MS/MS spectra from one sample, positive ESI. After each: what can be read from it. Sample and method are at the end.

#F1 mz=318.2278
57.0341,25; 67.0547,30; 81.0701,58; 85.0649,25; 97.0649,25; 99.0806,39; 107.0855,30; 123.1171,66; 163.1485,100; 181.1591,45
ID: The ion is C16H32NO5+. tR 5.1 min.
Peaks: 57.0341 C3H5O+ | 67.0547 C5H7+ | 81.0701 C6H9+ | 85.0649 C5H9O+ | 97.0649 C6H9O+ | 99.0806 C6H11O+ | 107.0855 C8H11+ | 123.1171 C9H15+ loss of C7H17NO5 | 163.1485 C12H19+ loss of C4H13NO5 | 181.1591 C12H21O+ loss of C4H11NO4

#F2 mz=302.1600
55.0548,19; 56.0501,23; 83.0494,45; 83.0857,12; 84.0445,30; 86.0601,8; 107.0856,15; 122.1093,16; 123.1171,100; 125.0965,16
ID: The ion is C14H24NO6+. tR 5.1 min.
Peaks: 55.0548 C4H7+ | 56.0501 C3H6N+ | 83.0494 C5H7O+ | 83.0857 C6H11+ | 84.0445 C4H6NO+ | 86.0601 C4H8NO+ | 107.0856 C8H11+ loss of C6H13NO6 | 123.1171 C9H15+ loss of C5H9NO6 | 125.0965 C8H13O+ loss of C6H11NO5

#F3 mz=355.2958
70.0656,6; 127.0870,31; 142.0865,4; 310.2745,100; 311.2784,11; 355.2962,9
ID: Likely formula C20H38N2O3 ([M+H]+, ion C20H39N2O3+). Class: Carboxylic acids and derivatives. tR 5.1 min.
Ranked candidates for C20H38N2O3 [M+H]+: CCCCCCCCCCCCOC(=O)CCN1CCCC1C(N)=O (in silico): 12% | not listed: 88%
Peaks: 70.0656 C4H8N+ | 127.0870 C6H11N2O+ | 142.0865 C7H12NO2+ | 310.2745 C19H36NO2+ loss of CH3NO | 355.2962 C20H39N2O3+ precursor

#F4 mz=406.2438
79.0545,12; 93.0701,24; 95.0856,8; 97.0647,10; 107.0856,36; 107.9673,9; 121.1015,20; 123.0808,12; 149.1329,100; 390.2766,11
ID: Likely formula C19H32O8 ([M+NH4]+, ion C19H36NO8+). Class: Carboxylic acids and derivatives. tR 5.1 min.
Peaks: 79.0545 C6H7+ | 93.0701 C7H9+ | 95.0856 C7H11+ | 97.0647 C6H9O+ | 107.0856 C8H11+ | 121.1015 C9H13+ | 123.0808 C8H11O+ | 149.1329 C11H17+

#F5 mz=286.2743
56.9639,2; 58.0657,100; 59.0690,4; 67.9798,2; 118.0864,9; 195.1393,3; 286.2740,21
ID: Likely formula C17H35NO2 ([M+H]+, ion C17H36NO2+). tR 5.2 min.
Peaks: 58.0657 C3H8N+ | 118.0864 C5H12NO2+ loss of C12H24 | 286.2740 C17H36NO2+ precursor

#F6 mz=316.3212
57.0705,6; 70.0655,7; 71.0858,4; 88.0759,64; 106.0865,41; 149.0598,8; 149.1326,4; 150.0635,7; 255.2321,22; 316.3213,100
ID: The ion is C19H42NO2+. tR 5.2 min.
Peaks: 57.0705 C4H9+ | 71.0858 C5H11+ | 149.1326 C11H17+ loss of C8H25NO2 | 316.3213 C19H42NO2+ precursor

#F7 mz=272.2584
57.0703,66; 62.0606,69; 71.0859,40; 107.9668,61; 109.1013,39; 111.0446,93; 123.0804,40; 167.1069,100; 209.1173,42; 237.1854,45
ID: Level 3: NAE 14:0 | C16H33NO2 | [M+H]+. tR 5.2 min.
Peaks: 57.0703 C4H9+ | 62.0606 C2H8NO+ | 71.0859 C5H11+ | 109.1013 C8H13+ loss of C8H21NO2 | 123.0804 C8H11O+ loss of C8H23NO

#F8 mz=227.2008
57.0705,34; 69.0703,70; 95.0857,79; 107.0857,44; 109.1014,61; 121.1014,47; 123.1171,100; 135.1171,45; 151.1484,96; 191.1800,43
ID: The ion is C14H27O2+. tR 5.2 min.
Peaks: 57.0705 C4H9+ loss of C10H18O2 | 69.0703 C5H9+ loss of C9H18O2 | 95.0857 C7H11+ loss of C7H16O2 | 107.0857 C8H11+ loss of C6H16O2 | 109.1014 C8H13+ loss of C6H14O2 | 121.1014 C9H13+ loss of C5H14O2 | 123.1171 C9H15+ loss of C5H12O2 | 151.1484 C11H19+ loss of C3H8O2 | 191.1800 C14H23+ loss of 2 H2O

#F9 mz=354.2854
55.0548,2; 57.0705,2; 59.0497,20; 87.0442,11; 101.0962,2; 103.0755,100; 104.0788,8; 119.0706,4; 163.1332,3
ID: Likely formula C17H36O6 ([M+NH4]+, ion C17H40NO6+). Class: Organooxygen compounds. tR 5.2 min.
Ranked candidates for C17H36O6 [M+NH4]+: CCCCOCCOCCOCOCCOCCOCCCC: 42% | not listed: 58%
Peaks: 59.0497 C3H7O+ | 87.0442 C4H7O2+ | 103.0755 C5H11O2+

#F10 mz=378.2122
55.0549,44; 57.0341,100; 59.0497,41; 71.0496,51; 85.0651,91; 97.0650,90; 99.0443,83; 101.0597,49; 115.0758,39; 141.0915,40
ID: The ion is C17H32NO8+. tR 5.3 min.
Ranked candidates for C17H28O8 [M+NH4]+: C(OCC(COCC1CO1)(COCC1CO1)COCC1CO1)C1CO1: 23% | not listed: 77%
Peaks: 55.0549 C4H7+ | 57.0341 C3H5O+ | 59.0497 C3H7O+ | 71.0496 C4H7O+ | 85.0651 C5H9O+ | 97.0650 C6H9O+ | 99.0443 C5H7O2+ | 101.0597 C5H9O2+ | 115.0758 C6H11O2+ | 141.0915 C8H13O2+

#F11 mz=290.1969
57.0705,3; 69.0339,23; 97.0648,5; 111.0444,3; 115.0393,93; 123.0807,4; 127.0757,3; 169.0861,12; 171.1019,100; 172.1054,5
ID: Likely formula C14H24O5 ([M+NH4]+, ion C14H28NO5+). tR 5.3 min.
Peaks: 69.0339 C4H5O+ | 97.0648 C6H9O+ loss of C8H19NO4 | 115.0393 C5H7O3+ loss of C9H21NO2 | 123.0807 C8H11O+ loss of C6H17NO4 | 171.1019 C9H15O3+ loss of C5H13NO2

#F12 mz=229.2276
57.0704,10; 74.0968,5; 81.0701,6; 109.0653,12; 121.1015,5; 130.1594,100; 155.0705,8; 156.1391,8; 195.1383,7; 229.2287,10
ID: Likely formula C13H28N2O ([M+H]+, ion C13H29N2O+). tR 5.3 min.
Ranked candidates for C13H28N2O [M+H]+: 1,1,3-tributylurea, CCCCNC(=O)N(CCCC)CCCC: 28% | not listed: 72%
Peaks: 57.0704 C4H9+ loss of C9H20N2O | 74.0968 C4H12N+ loss of C9H17NO | 81.0701 C6H9+ loss of C7H20N2O | 109.0653 C7H9O+ loss of C6H20N2 | 121.1015 C9H13+ loss of C4H16N2O | 130.1594 C8H20N+ loss of C5H9NO | 156.1391 C9H18NO+ loss of C4H11N | 229.2287 C13H29N2O+ precursor

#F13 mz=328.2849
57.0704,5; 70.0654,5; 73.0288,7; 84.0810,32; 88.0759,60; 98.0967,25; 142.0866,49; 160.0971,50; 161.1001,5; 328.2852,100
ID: The ion is C19H38NO3+. tR 5.4 min.
Peaks: 57.0704 C4H9+ | 70.0654 C4H8N+ | 73.0288 C3H5O2+ | 84.0810 C5H10N+ | 88.0759 C4H10NO+ | 98.0967 C6H12N+ | 142.0866 C7H12NO2+ loss of C12H26O | 160.0971 C7H14NO3+ loss of C12H24 | 328.2852 C19H38NO3+ precursor

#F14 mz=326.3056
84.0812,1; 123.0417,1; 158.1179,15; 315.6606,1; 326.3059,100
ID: The ion is C20H40NO2+. tR 5.4 min.
Peaks: 84.0812 C5H10N+ | 158.1179 C8H16NO2+ loss of C12H24 | 326.3059 C20H40NO2+ precursor

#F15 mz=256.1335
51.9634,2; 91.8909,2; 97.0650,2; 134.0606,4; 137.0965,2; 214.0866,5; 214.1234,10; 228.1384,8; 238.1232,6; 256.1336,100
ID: The ion is C16H18NO2+. tR 5.4 min.
Peaks: 97.0650 C6H9O+ loss of C10H9NO | 134.0606 C8H8NO+ loss of C8H10O | 137.0965 C9H13O+ loss of C7H5NO | 214.0866 C13H12NO2+ loss of C3H6 | 214.1234 C14H16NO+ loss of C2H2O | 228.1384 C15H18NO+ loss of CO | 238.1232 C16H16NO+ loss of H2O | 256.1336 C16H18NO2+ precursor

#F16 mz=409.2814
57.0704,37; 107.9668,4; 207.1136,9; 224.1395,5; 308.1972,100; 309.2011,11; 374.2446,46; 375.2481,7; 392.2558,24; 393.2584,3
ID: Tentative composition C21H37N4O4+. tR 5.4 min.
Peaks: 57.0704 C4H9+ | 207.1136 C11H15N2O2+ | 224.1395 C11H18N3O2+ loss of C10H19NO2 | 308.1972 C16H26N3O3+ loss of C5H11NO | 374.2446 C21H32N3O3+ loss of H2O + NH3 | 392.2558 C21H34N3O4+ loss of NH3

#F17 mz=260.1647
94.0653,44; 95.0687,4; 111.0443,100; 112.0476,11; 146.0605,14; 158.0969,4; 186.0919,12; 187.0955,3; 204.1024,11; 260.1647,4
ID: Likely formula C16H21NO2 ([M+H]+, ion C16H22NO2+). Class: Benzene and substituted derivatives. tR 5.5 min.
Peaks: 94.0653 C6H8N+ loss of C10H14O2 | 111.0443 C6H7O2+ loss of C10H15N | 146.0605 C9H8NO+ loss of C7H14O | 158.0969 C11H12N+ loss of C5H10O2 | 186.0919 C12H12NO+ loss of C4H10O | 204.1024 C12H14NO2+ loss of C4H8 | 260.1647 C16H22NO2+ precursor

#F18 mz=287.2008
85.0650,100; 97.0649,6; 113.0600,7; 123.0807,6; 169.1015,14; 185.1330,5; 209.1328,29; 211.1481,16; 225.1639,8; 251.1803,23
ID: The ion is C19H27O2+. tR 5.6 min.
Peaks: 85.0650 C5H9O+ | 97.0649 C6H9O+ loss of C13H18O | 113.0600 C6H9O2+ loss of C13H18 | 123.0807 C8H11O+ loss of C11H16O | 169.1015 C13H13+ loss of C6H14O2 | 185.1330 C14H17+ loss of C5H10O2 | 209.1328 C16H17+ loss of C3H10O2 | 211.1481 C16H19+ loss of C3H8O2 | 225.1639 C17H21+ loss of C2H6O2 | 251.1803 C19H23+ loss of 2 H2O

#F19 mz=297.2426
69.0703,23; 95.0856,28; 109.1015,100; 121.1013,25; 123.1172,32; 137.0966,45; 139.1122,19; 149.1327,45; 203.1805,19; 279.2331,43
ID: The ion is C18H33O3+. tR 5.7 min.
Peaks: 69.0703 C5H9+ | 95.0856 C7H11+ | 109.1015 C8H13+ loss of C10H20O3 | 121.1013 C9H13+ loss of C9H20O3 | 123.1172 C9H15+ loss of C9H18O3 | 137.0966 C9H13O+ loss of C9H20O2 | 139.1122 C9H15O+ loss of C9H18O2 | 149.1327 C11H17+ loss of C7H16O3 | 203.1805 C15H23+ loss of C3H10O3 | 279.2331 C18H31O2+ loss of H2O

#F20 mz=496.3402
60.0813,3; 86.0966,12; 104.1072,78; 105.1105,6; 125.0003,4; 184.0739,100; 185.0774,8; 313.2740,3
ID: lysophosphatidylcholine; LPC 16:0; C24H50NO7P; [M+H]+. tR 5.7 min.
Peaks: 86.0966 C5H12N+ | 104.1072 C5H14NO+ | 184.0739 C5H15NO4P+

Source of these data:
Species: Homo sapiens
Acquired on: Q Exactive
Study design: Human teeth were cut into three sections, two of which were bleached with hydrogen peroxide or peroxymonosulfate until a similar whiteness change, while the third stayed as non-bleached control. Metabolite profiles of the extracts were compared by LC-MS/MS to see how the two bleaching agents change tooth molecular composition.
Material: tooth crown (enamel and dentin)
Treatment: hydrogen peroxide bleaching
Method: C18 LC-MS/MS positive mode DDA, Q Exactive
Study: phase 3 300 human teeth samples
